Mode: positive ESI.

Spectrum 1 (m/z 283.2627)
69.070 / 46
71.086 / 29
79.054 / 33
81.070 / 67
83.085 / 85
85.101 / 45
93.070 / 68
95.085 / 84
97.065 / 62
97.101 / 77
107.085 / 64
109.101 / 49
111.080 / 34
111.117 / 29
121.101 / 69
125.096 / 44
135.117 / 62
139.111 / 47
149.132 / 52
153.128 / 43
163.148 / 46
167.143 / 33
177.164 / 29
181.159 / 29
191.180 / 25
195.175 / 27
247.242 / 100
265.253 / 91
Composition C18H35O2+; not identified further. Eluted at 780 s.

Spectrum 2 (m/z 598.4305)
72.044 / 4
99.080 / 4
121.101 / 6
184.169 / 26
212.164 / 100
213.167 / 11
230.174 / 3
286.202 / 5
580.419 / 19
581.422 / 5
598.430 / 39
Formula only (level 4): C33H59NO8, [M+H]+. Eluted at 787 s.

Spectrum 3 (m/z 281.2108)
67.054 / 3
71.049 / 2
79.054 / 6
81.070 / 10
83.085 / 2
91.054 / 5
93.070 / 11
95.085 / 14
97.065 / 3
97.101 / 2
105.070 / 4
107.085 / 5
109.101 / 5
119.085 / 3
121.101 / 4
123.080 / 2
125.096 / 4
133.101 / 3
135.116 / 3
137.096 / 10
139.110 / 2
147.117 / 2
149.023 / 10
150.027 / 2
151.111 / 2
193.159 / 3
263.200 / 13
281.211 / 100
Fragments: 263.200 C17H27O2+, 95.085 C7H11+, 93.070 C7H9+. Level 3: related to FA 18:4;O, with -C (-12.0000 Da). Formula C17H28O3, [M+H]+. The formula is firmer than the structure. Eluted at 795 s.

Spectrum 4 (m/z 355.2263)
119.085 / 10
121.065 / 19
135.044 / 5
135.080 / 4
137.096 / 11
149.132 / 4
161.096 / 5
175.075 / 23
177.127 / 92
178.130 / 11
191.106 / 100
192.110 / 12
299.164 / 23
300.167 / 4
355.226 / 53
C23H31O3+; most likely C23H30O3 as [M+H]+. No structure assigned. Class: Benzene and substituted derivatives. Eluted at 805 s.
Ranked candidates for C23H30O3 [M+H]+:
  Cc1cc(C(C)(C)C)cc(Cc2cc(C(C)(C)C)cc(C=O)c2O)c1O, p=0.14
  not listed, p=0.86

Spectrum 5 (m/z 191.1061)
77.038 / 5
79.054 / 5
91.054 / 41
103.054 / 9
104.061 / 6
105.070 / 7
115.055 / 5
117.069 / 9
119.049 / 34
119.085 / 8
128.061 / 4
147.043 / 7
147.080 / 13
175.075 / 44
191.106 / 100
Composition C12H15O2+; not identified further. Co-elutes with scan 4, which gives this ion as a fragment: possibly formed in the source. Eluted at 805 s.

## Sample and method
Sample origin: Burkholderia cenocepacia
Acquired on: impact II
Run details: method: positive mode, impact II; strain: J2315; medium: M9 minimal medium; extract: C18 SPE
Data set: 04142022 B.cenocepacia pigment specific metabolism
